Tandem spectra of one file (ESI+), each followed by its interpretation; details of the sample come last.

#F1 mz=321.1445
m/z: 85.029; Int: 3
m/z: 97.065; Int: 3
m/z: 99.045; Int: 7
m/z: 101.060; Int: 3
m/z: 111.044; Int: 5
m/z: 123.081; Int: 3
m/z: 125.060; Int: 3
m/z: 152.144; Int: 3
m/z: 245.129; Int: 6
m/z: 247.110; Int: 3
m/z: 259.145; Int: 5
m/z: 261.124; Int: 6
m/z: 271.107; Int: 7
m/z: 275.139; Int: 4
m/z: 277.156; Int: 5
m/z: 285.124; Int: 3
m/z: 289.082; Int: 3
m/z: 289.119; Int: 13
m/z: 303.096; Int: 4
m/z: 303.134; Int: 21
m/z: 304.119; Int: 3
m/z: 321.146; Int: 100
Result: Ion formula C16H21N2O5+; adduct and structure open. Estimated probability 1.00. Retention time: 3.1 min.
Fragment ions: m/z 321.146 C16H21N2O5+ precursor | m/z 304.119 C16H18NO5+ (NH3 lost) | m/z 303.134 C16H19N2O4+ (H2O lost) | m/z 289.119 C15H17N2O4+ (CH4O lost) | m/z 285.124 C16H17N2O3+ (2 H2O lost) | m/z 277.156 C15H21N2O3+ (CO2 lost) | m/z 261.124 C14H17N2O3+ (C2H4O2 lost) | m/z 259.145 C15H19N2O2+ (CH2O3 lost) | m/z 245.129 C14H17N2O2+ (C2H4O3 lost) | m/z 152.144 C10H18N+ | m/z 125.060 C7H9O2+ | m/z 111.044 C6H7O2+ | m/z 101.060 C5H9O2+ | m/z 99.045 C5H7O2+ | m/z 97.065 C6H9O+ | m/z 85.029 C4H5O2+

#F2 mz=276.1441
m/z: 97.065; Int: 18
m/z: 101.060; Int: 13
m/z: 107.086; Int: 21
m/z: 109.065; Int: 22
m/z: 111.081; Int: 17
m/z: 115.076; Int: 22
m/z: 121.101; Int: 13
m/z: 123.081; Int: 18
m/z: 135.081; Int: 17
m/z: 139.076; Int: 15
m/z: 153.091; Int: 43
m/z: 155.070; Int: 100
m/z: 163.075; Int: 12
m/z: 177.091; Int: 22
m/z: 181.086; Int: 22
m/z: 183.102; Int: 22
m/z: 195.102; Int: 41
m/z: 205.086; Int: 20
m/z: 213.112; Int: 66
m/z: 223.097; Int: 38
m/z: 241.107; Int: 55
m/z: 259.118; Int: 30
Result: Ion formula C12H22NO6+; adduct and structure open. Estimated probability 1.00. Retention time: 3.4 min.
Fragment ions: m/z 259.118 C12H19O6+ (NH3 lost) | m/z 241.107 C12H17O5+ (H2O + NH3 lost) | m/z 223.097 C12H15O4+ (2 H2O + NH3 lost) | m/z 213.112 C11H17O4+ (CH5NO2 lost) | m/z 205.086 C12H13O3+ (H9NO3 lost) | m/z 195.102 C11H15O3+ (CH7NO3 lost) | m/z 183.102 C10H15O3+ (C2H7NO3 lost) | m/z 181.086 C10H13O3+ (C2H9NO3 lost) | m/z 177.091 C11H13O2+ (CH9NO4 lost) | m/z 163.075 C10H11O2+ | m/z 155.070 C8H11O3+ | m/z 153.091 C9H13O2+ | m/z 139.076 C8H11O2+ | m/z 115.076 C6H11O2+ | m/z 111.081 C7H11O+ | m/z 109.065 C7H9O+ | m/z 107.086 C8H11+ | m/z 101.060 C5H9O2+ | m/z 97.065 C6H9O+

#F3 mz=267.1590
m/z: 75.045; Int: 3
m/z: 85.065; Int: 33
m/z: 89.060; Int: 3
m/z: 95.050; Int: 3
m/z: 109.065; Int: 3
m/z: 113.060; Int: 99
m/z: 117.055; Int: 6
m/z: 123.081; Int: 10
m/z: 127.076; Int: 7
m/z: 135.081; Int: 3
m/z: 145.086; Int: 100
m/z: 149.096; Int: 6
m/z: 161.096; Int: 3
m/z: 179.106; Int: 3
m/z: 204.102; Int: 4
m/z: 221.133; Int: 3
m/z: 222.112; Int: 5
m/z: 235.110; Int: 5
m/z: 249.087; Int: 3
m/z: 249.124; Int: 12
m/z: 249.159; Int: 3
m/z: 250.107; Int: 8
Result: Ion formula C15H23O4+; adduct and structure open. Estimated probability 0.99. Retention time: 3.0 min.
Fragment ions: m/z 149.096 C10H13O+ | m/z 145.086 C7H13O3+ | m/z 127.076 C7H11O2+ | m/z 117.055 C5H9O3+ | m/z 113.060 C6H9O2+ | m/z 85.065 C5H9O+

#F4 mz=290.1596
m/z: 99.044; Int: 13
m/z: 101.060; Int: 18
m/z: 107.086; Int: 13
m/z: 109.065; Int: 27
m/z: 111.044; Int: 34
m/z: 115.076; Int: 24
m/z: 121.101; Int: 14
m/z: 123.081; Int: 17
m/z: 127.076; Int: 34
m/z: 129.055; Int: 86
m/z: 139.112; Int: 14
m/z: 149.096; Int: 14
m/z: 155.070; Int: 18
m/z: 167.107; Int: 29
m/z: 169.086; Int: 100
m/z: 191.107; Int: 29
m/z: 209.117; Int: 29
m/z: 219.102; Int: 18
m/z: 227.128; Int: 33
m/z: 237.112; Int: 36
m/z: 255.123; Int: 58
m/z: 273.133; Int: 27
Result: Ion formula C13H24NO6+; adduct and structure open. Estimated probability 0.99. Retention time: 3.2 min.
Fragment ions: m/z 255.123 C13H19O5+ (H2O + NH3 lost) | m/z 237.112 C13H17O4+ (2 H2O + NH3 lost) | m/z 227.128 C12H19O4+ (CH5NO2 lost) | m/z 219.102 C13H15O3+ (H9NO3 lost) | m/z 209.117 C12H17O3+ (CH7NO3 lost) | m/z 191.107 C12H15O2+ (CH9NO4 lost) | m/z 169.086 C9H13O3+ | m/z 167.107 C10H15O2+ | m/z 155.070 C8H11O3+ | m/z 149.096 C10H13O+ | m/z 139.112 C9H15O+ | m/z 129.055 C6H9O3+ | m/z 127.076 C7H11O2+ | m/z 115.076 C6H11O2+ | m/z 111.044 C6H7O2+ | m/z 109.065 C7H9O+ | m/z 107.086 C8H11+ | m/z 101.060 C5H9O2+ | m/z 99.044 C5H7O2+

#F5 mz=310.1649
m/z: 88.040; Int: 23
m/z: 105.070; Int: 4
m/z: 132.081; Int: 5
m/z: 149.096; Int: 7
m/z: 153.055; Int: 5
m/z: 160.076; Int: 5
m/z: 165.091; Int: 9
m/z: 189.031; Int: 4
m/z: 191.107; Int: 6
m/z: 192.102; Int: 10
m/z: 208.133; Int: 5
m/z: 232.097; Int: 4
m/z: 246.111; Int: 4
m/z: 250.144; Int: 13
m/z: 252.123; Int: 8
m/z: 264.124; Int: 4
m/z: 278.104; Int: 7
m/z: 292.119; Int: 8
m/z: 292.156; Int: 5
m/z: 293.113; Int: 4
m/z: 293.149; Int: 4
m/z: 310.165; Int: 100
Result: Ion formula C16H24NO5+; adduct and structure open. Estimated probability 1.00. Retention time: 3.3 min.
Fragment ions: m/z 310.165 C16H24NO5+ precursor | m/z 292.156 C16H22NO4+ (H2O lost) | m/z 264.124 C14H18NO4+ (C2H6O lost) | m/z 252.123 C13H18NO4+ (C3H6O lost) | m/z 250.144 C14H20NO3+ (C2H4O2 lost) | m/z 232.097 C13H14NO3+ (C3H10O2 lost) | m/z 208.133 C12H18NO2+ | m/z 192.102 C11H14NO2+ | m/z 191.107 C12H15O2+ | m/z 165.091 C10H13O2+ | m/z 160.076 C10H10NO+ | m/z 153.055 C8H9O3+ | m/z 149.096 C10H13O+ | m/z 132.081 C9H10N+ | m/z 105.070 C8H9+ | m/z 88.040 C3H6NO2+

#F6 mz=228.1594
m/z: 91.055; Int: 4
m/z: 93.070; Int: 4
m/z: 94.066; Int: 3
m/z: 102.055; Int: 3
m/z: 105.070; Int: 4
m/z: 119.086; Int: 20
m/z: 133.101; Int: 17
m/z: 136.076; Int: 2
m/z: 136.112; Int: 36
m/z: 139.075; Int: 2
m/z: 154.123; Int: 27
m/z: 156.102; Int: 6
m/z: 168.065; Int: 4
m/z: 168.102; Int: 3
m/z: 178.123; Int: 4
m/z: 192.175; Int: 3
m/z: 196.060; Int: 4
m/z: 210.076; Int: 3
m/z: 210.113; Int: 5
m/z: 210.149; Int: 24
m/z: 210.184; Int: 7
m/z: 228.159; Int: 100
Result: Ion C12H22NO3+, likely [M+H]+ of C12H21NO3; structure open. Estimated probability 0.95. Retention time: 3.0 min.
Fragment ions: m/z 228.159 C12H22NO3+ precursor | m/z 210.149 C12H20NO2+ (H2O lost) | m/z 178.123 C11H16NO+ (CH6O2 lost) | m/z 168.102 C9H14NO2+ (C3H8O lost) | m/z 156.102 C8H14NO2+ (C4H8O lost) | m/z 154.123 C9H16NO+ (C3H6O2 lost) | m/z 139.075 C8H11O2+ (C4H11NO lost) | m/z 136.112 C9H14N+ (C3H8O3 lost) | m/z 119.086 C9H11+ | m/z 105.070 C8H9+ | m/z 102.055 C4H8NO2+ | m/z 94.066 C6H8N+ | m/z 93.070 C7H9+ | m/z 91.055 C7H7+

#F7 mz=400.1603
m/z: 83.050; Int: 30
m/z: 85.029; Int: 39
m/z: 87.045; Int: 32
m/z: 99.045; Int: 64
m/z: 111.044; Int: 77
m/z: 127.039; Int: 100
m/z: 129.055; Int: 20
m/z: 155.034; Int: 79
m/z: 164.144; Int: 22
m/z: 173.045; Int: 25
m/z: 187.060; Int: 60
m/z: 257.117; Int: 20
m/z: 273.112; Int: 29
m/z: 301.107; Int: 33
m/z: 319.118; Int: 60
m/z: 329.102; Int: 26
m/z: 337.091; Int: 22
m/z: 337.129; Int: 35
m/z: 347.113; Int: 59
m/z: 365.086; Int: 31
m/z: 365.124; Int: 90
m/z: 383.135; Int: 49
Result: Ion formula C18H26NO9+; adduct and structure open. Estimated probability 1.00. Retention time: 3.1 min.
Fragment ions: m/z 383.135 C18H23O9+ (NH3 lost) | m/z 365.124 C18H21O8+ (H2O + NH3 lost) | m/z 347.113 C18H19O7+ (2 H2O + NH3 lost) | m/z 337.129 C17H21O7+ (CH5NO2 lost) | m/z 329.102 C18H17O6+ (H9NO3 lost) | m/z 319.118 C17H19O6+ (CH7NO3 lost) | m/z 273.112 C16H17O4+ | m/z 187.060 C8H11O5+ | m/z 173.045 C7H9O5+ | m/z 164.144 C11H18N+ | m/z 155.034 C7H7O4+ | m/z 129.055 C6H9O3+ | m/z 127.039 C6H7O3+ | m/z 111.044 C6H7O2+ | m/z 99.045 C5H7O2+ | m/z 87.045 C4H7O2+ | m/z 85.029 C4H5O2+ | m/z 83.050 C5H7O+

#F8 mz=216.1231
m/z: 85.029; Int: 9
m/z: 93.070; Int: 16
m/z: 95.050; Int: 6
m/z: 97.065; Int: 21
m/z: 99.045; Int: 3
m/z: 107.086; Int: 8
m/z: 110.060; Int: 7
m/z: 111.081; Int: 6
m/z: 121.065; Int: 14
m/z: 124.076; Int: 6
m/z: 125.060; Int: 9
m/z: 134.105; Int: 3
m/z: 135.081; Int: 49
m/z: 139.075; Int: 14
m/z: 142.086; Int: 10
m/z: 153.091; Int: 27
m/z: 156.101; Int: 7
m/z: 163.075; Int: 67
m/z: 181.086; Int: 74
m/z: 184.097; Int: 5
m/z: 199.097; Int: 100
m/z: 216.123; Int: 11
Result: Ion formula C10H18NO4+; adduct and structure open. Estimated probability 1.00. Retention time: 3.4 min.
Fragment ions: m/z 216.123 C10H18NO4+ precursor | m/z 199.097 C10H15O4+ (NH3 lost) | m/z 184.097 C9H14NO3+ (CH4O lost) | m/z 181.086 C10H13O3+ (H2O + NH3 lost) | m/z 163.075 C10H11O2+ (2 H2O + NH3 lost) | m/z 153.091 C9H13O2+ (CH5NO2 lost) | m/z 139.075 C8H11O2+ (C2H7NO2 lost) | m/z 125.060 C7H9O2+ (C3H9NO2 lost) | m/z 121.065 C8H9O+ (C2H9NO3 lost) | m/z 111.081 C7H11O+ | m/z 107.086 C8H11+ | m/z 97.065 C6H9O+ | m/z 95.050 C6H7O+ | m/z 93.070 C7H9+ | m/z 85.029 C4H5O2+

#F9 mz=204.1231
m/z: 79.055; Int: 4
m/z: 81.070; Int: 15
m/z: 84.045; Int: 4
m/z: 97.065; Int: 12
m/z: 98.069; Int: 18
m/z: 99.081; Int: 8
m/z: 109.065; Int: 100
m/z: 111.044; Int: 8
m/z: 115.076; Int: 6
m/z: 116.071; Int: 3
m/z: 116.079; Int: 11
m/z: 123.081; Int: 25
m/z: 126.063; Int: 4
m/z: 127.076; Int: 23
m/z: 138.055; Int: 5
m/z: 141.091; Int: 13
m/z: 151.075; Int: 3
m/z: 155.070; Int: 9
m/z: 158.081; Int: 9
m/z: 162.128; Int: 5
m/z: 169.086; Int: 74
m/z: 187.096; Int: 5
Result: Ion C9H18NO4+, likely [M+NH4]+ of C9H14O4; structure open. Estimated probability 0.93. Retention time: 3.1 min.
Structure candidates for C9H14O4 [M+NH4]+, most likely first: 3-(2,2-dimethyl-5-oxooxolan-3-yl)propanoic acid, CC1(C)OC(=O)CC1CCC(=O)O 0.06 | 3-hydroxy-5,5-dimethyl-3-(2-oxopropyl)oxolan-2-one, CC(=O)CC1(O)CC(C)(C)OC1=O 0.04 | other 0.90
Fragment ions: m/z 187.096 C9H15O4+ (NH3 lost) | m/z 169.086 C9H13O3+ (H2O + NH3 lost) | m/z 158.081 C7H12NO3+ (C2H6O lost) | m/z 155.070 C8H11O3+ (CH7NO lost) | m/z 141.091 C8H13O2+ (CH5NO2 lost) | m/z 127.076 C7H11O2+ (C2H7NO2 lost) | m/z 115.076 C6H11O2+ (C3H7NO2 lost) | m/z 111.044 C6H7O2+ (C3H11NO2 lost) | m/z 109.065 C7H9O+ (C2H9NO3 lost) | m/z 99.081 C6H11O+ | m/z 97.065 C6H9O+ | m/z 81.070 C6H9+ | m/z 79.055 C6H7+

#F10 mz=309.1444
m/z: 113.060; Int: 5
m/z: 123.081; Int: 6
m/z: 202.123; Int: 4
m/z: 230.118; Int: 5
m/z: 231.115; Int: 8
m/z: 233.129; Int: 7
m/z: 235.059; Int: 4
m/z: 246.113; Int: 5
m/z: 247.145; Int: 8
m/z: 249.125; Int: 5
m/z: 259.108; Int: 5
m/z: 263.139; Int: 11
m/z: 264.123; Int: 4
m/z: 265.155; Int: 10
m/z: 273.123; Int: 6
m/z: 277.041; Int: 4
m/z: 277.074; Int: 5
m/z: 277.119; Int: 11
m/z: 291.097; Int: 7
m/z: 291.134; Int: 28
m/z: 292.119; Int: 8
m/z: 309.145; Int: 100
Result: Ion formula C15H21N2O5+; adduct and structure open. Estimated probability 1.00. Retention time: 3.1 min.
Fragment ions: m/z 309.145 C15H21N2O5+ precursor | m/z 292.119 C15H18NO5+ (NH3 lost) | m/z 291.134 C15H19N2O4+ (H2O lost) | m/z 277.119 C14H17N2O4+ (CH4O lost) | m/z 265.155 C14H21N2O3+ (CO2 lost) | m/z 264.123 C14H18NO4+ (CH3NO lost) | m/z 263.139 C14H19N2O3+ (CH2O2 lost) | m/z 259.108 C14H15N2O3+ (CH6O2 lost) | m/z 247.145 C14H19N2O2+ (CH2O3 lost) | m/z 246.113 C14H16NO3+ (CH5NO2 lost) | m/z 233.129 C13H17N2O2+ (C2H4O3 lost) | m/z 230.118 C14H16NO2+ (CH5NO3 lost) | m/z 202.123 C13H16NO+ | m/z 113.060 C6H9O2+

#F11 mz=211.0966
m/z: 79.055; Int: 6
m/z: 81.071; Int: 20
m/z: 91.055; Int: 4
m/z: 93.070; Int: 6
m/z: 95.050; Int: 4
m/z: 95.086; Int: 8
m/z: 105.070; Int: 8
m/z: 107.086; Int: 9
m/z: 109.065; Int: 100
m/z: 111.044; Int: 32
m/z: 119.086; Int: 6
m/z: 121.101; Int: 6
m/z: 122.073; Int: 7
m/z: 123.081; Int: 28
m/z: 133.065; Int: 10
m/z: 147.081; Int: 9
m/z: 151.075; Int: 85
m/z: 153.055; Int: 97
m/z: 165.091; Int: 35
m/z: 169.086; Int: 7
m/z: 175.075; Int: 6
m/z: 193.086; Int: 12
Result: Ion formula C11H15O4+; adduct and structure open. Estimated probability 1.00. Retention time: 3.4 min.
Fragment ions: m/z 193.086 C11H13O3+ (H2O lost) | m/z 175.075 C11H11O2+ (2 H2O lost) | m/z 169.086 C9H13O3+ (C2H2O lost) | m/z 165.091 C10H13O2+ (CH2O2 lost) | m/z 153.055 C8H9O3+ (C3H6O lost) | m/z 151.075 C9H11O2+ (C2H4O2 lost) | m/z 147.081 C10H11O+ (CH2O2 + H2O lost) | m/z 133.065 C9H9O+ (C2H6O3 lost) | m/z 119.086 C9H11+ (C2H4O4 lost) | m/z 111.044 C6H7O2+ | m/z 109.065 C7H9O+ | m/z 107.086 C8H11+ | m/z 105.070 C8H9+ | m/z 95.086 C7H11+ | m/z 95.050 C6H7O+ | m/z 93.070 C7H9+ | m/z 91.055 C7H7+ | m/z 81.071 C6H9+ | m/z 79.055 C6H7+

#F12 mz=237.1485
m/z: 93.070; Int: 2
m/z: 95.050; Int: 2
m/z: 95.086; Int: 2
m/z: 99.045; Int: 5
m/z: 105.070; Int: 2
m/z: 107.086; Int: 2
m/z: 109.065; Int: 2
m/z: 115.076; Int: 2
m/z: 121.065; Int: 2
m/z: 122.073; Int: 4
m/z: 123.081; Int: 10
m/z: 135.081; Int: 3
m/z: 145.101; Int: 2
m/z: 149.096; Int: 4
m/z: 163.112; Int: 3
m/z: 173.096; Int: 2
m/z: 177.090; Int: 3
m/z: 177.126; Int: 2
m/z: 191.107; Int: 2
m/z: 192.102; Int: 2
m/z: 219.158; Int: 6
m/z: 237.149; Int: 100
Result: Ion formula C14H21O3+; adduct and structure open. Estimated probability 0.98. Retention time: 3.3 min.
Fragment ions: m/z 237.149 C14H21O3+ precursor | m/z 191.107 C12H15O2+ (C2H6O lost) | m/z 163.112 C11H15O+ (C3H6O2 lost) | m/z 149.096 C10H13O+ (C4H8O2 lost) | m/z 145.101 C11H13+ (C3H8O3 lost) | m/z 122.073 C8H10O+• | m/z 121.065 C8H9O+ | m/z 115.076 C6H11O2+ | m/z 109.065 C7H9O+ | m/z 107.086 C8H11+ | m/z 105.070 C8H9+ | m/z 99.045 C5H7O2+ | m/z 95.086 C7H11+ | m/z 95.050 C6H7O+ | m/z 93.070 C7H9+

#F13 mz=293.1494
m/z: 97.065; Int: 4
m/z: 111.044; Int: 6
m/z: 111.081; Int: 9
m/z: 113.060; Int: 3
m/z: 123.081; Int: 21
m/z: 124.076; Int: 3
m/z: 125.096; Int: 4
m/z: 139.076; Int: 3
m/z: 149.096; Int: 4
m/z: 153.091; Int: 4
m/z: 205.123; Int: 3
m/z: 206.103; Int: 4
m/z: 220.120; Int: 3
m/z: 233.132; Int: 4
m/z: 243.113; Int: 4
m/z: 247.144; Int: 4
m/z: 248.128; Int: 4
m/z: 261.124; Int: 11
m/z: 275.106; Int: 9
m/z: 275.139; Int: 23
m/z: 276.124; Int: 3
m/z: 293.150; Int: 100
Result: Ion C15H21N2O4+, likely [M+H]+ of C15H20N2O4; structure open. Estimated probability 0.70. Retention time: 3.1 min.
Structure candidates for C15H20N2O4 [M+H]+, most likely first: Epiderstatin, CC1CC(C)C(O)=NC1=CC(=O)CC1CC(=O)N=C(O)C1 0.11 | other 0.89
Fragment ions: m/z 293.150 C15H21N2O4+ precursor | m/z 276.124 C15H18NO4+ (NH3 lost) | m/z 275.139 C15H19N2O3+ (H2O lost) | m/z 261.124 C14H17N2O3+ (CH4O lost) | m/z 248.128 C14H18NO3+ (CH3NO lost) | m/z 247.144 C14H19N2O2+ (CH2O2 lost) | m/z 243.113 C14H15N2O2+ (CH6O2 lost) | m/z 220.120 C12H16N2O2+• | m/z 205.123 C13H17O2+ (C2H4N2O2 lost) | m/z 153.091 C9H13O2+ | m/z 149.096 C10H13O+ | m/z 139.076 C8H11O2+ | m/z 124.076 C7H10NO+ | m/z 113.060 C6H9O2+ | m/z 111.081 C7H11O+ | m/z 111.044 C6H7O2+ | m/z 97.065 C6H9O+

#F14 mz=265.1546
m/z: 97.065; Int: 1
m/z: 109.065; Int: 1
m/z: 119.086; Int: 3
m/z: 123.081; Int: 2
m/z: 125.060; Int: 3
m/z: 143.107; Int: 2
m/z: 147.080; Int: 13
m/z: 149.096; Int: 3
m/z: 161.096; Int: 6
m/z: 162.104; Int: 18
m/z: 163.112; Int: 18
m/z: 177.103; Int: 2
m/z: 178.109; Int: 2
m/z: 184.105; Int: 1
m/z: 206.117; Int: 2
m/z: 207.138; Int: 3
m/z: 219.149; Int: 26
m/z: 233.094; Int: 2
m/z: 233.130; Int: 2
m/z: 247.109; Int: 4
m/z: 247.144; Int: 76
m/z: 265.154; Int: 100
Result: Ion formula C14H21N2O3+; adduct and structure open. Estimated probability 1.00. Retention time: 3.1 min.
Fragment ions: m/z 265.154 C14H21N2O3+ precursor | m/z 247.144 C14H19N2O2+ (H2O lost) | m/z 219.149 C13H19N2O+ (CH2O2 lost) | m/z 207.138 C13H19O2+ (CH2N2O lost) | m/z 163.112 C11H15O+ | m/z 162.104 C11H14O+• | m/z 161.096 C11H13O+ | m/z 149.096 C10H13O+ | m/z 147.080 C10H11O+ | m/z 125.060 C7H9O2+

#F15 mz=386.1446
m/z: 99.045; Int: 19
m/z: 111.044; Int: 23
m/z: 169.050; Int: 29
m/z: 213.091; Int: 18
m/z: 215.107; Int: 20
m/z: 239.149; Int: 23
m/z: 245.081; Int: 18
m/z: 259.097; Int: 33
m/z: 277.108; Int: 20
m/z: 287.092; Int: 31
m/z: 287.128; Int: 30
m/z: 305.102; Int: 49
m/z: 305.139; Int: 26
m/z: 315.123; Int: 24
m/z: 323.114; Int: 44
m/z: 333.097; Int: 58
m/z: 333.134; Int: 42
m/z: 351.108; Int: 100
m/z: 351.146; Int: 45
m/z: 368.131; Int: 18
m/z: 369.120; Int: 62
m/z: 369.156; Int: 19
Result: Ion formula C17H24NO9+; adduct and structure open. Estimated probability 1.00. Retention time: 3.1 min.
Fragment ions: m/z 369.120 C17H21O9+ (NH3 lost) | m/z 351.108 C17H19O8+ (H2O + NH3 lost) | m/z 333.097 C17H17O7+ (2 H2O + NH3 lost) | m/z 323.114 C16H19O7+ (CH5NO2 lost) | m/z 305.102 C16H17O6+ (CH7NO3 lost) | m/z 287.092 C16H15O5+ (CH9NO4 lost) | m/z 277.108 C15H17O5+ | m/z 259.097 C15H15O4+ | m/z 245.081 C14H13O4+ | m/z 215.107 C14H15O2+ | m/z 213.091 C14H13O2+ | m/z 169.050 C8H9O4+ | m/z 111.044 C6H7O2+ | m/z 99.045 C5H7O2+

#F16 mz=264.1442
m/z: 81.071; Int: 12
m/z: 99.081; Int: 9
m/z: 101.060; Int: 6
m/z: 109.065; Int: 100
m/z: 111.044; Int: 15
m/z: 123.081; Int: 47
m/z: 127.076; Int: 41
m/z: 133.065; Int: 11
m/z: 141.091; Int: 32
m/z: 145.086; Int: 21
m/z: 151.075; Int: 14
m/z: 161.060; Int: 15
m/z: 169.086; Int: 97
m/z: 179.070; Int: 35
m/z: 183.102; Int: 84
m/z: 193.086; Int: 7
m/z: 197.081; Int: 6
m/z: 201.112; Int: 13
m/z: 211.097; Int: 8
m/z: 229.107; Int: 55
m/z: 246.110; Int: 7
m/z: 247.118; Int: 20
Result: Ion C11H22NO6+, likely [M+NH4]+ of C11H18O6; structure open. Estimated probability 0.99. Retention time: 3.2 min.
Fragment ions: m/z 247.118 C11H19O6+ (NH3 lost) | m/z 229.107 C11H17O5+ (H2O + NH3 lost) | m/z 211.097 C11H15O4+ (2 H2O + NH3 lost) | m/z 201.112 C10H17O4+ (CH5NO2 lost) | m/z 197.081 C10H13O4+ (CH9NO2 lost) | m/z 193.086 C11H13O3+ (H9NO3 lost) | m/z 183.102 C10H15O3+ (CH7NO3 lost) | m/z 179.070 C10H11O3+ (CH11NO3 lost) | m/z 169.086 C9H13O3+ (C2H9NO3 lost) | m/z 161.060 C10H9O2+ | m/z 151.075 C9H11O2+ | m/z 145.086 C7H13O3+ | m/z 141.091 C8H13O2+ | m/z 133.065 C9H9O+ | m/z 127.076 C7H11O2+ | m/z 111.044 C6H7O2+ | m/z 109.065 C7H9O+ | m/z 101.060 C5H9O2+ | m/z 99.081 C6H11O+ | m/z 81.071 C6H9+

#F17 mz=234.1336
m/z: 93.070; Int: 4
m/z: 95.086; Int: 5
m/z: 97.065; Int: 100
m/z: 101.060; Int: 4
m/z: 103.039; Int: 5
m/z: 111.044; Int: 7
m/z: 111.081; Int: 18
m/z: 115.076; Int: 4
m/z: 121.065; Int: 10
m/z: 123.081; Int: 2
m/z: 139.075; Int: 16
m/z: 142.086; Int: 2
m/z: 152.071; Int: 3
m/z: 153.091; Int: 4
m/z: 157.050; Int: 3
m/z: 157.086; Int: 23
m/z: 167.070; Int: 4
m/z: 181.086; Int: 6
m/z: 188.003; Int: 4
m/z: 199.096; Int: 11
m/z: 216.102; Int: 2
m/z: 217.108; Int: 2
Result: Ion C10H20NO5+, likely [M+NH4]+ of C10H16O5; structure open. Estimated probability 0.93. Retention time: 3.0 min.
Fragment ions: m/z 199.096 C10H15O4+ (H2O + NH3 lost) | m/z 181.086 C10H13O3+ (2 H2O + NH3 lost) | m/z 167.070 C9H11O3+ (CH9NO2 lost) | m/z 157.086 C8H13O3+ (C2H7NO2 lost) | m/z 153.091 C9H13O2+ (CH7NO3 lost) | m/z 139.075 C8H11O2+ (C2H9NO3 lost) | m/z 121.065 C8H9O+ | m/z 115.076 C6H11O2+ | m/z 111.081 C7H11O+ | m/z 111.044 C6H7O2+ | m/z 103.039 C4H7O3+ | m/z 101.060 C5H9O2+ | m/z 97.065 C6H9O+ | m/z 95.086 C7H11+ | m/z 93.070 C7H9+

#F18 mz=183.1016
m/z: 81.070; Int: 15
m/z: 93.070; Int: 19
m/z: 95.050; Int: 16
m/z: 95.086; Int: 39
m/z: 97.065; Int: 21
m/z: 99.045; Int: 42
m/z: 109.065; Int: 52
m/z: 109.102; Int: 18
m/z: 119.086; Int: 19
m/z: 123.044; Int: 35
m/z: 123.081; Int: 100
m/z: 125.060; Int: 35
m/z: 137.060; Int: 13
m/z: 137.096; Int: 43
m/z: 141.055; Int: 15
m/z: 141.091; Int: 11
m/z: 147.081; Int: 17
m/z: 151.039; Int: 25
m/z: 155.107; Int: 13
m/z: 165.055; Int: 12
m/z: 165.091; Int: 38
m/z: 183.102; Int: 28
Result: Ion formula C10H15O3+; adduct and structure open. Estimated probability 0.99. Retention time: 3.2 min.
Fragment ions: m/z 183.102 C10H15O3+ precursor | m/z 165.091 C10H13O2+ (H2O lost) | m/z 155.107 C9H15O2+ (CO lost) | m/z 147.081 C10H11O+ (2 H2O lost) | m/z 141.091 C8H13O2+ (C2H2O lost) | m/z 141.055 C7H9O3+ (C3H6 lost) | m/z 137.060 C8H9O2+ (C2H6O lost) | m/z 125.060 C7H9O2+ (C3H6O lost) | m/z 123.044 C7H7O2+ (C3H8O lost) | m/z 119.086 C9H11+ (CH2O2 + H2O lost) | m/z 109.102 C8H13+ (C2H2O3 lost) | m/z 109.065 C7H9O+ (C3H6O2 lost) | m/z 99.045 C5H7O2+ (C5H8O lost) | m/z 97.065 C6H9O+ (C4H6O2 lost) | m/z 95.086 C7H11+ (C3H4O3 lost) | m/z 95.050 C6H7O+ (C4H8O2 lost) | m/z 93.070 C7H9+ (C3H6O3 lost) | m/z 81.070 C6H9+

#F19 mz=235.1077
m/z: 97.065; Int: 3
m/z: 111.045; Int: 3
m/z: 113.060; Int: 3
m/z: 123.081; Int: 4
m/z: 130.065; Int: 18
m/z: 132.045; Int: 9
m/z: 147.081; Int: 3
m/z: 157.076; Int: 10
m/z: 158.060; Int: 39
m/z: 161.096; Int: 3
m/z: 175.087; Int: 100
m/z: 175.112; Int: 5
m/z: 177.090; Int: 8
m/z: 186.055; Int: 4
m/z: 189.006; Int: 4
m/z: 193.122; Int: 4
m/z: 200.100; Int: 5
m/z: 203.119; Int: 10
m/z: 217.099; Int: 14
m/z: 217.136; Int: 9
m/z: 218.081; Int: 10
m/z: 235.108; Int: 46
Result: Ion C12H15N2O3+, likely [M+H]+ of C12H14N2O3; structure open. Estimated probability 0.89. Retention time: 3.1 min.
Structure candidates for C12H14N2O3 [M+H]+, most likely first: COC(=O)C(N)CC1C(=O)Nc2ccccc21 (in silico) 0.15 | COC(=O)CC1c2ccccc2NC(=O)C1N 0.05 | COC(=O)C1CC2c3ccccc3NOC2N1 0.05 | COC(=O)C1CC2(O)c3ccccc3NC2N1 0.05 | other 0.70
Fragment ions: m/z 235.108 C12H15N2O3+ precursor | m/z 218.081 C12H12NO3+ (NH3 lost) | m/z 186.055 C11H8NO2+ (CH7NO lost) | m/z 175.087 C10H11N2O+ (C2H4O2 lost) | m/z 158.060 C10H8NO+ (C2H7NO2 lost) | m/z 157.076 C10H9N2+ (C2H6O3 lost) | m/z 132.045 C8H6NO+ | m/z 130.065 C9H8N+

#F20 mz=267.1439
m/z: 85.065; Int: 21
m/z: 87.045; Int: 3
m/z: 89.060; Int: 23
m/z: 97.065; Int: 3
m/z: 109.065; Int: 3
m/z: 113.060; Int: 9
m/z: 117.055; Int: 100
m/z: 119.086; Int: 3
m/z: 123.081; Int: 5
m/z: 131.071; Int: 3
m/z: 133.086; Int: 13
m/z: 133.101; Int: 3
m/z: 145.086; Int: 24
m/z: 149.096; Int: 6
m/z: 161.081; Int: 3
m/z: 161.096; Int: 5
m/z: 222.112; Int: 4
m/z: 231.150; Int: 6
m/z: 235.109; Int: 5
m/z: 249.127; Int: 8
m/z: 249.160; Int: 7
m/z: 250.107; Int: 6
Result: Ion C11H23O7+, likely [M+H]+ of C11H22O7; structure open. Estimated probability 0.97. Retention time: 3.4 min.
Fragment ions: m/z 149.096 C10H13O+ | m/z 145.086 C7H13O3+ | m/z 117.055 C5H9O3+ | m/z 113.060 C6H9O2+ | m/z 89.060 C4H9O2+ | m/z 85.065 C5H9O+

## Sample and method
Source given for the study: environmental samples
Instrument: Q Exactive
Study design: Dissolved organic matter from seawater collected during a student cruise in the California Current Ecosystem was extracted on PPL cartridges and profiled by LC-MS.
Extract: solid-phase extraction, PPL cartridge
Setting: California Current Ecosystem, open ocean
Material: seawater dissolved organic matter
Project: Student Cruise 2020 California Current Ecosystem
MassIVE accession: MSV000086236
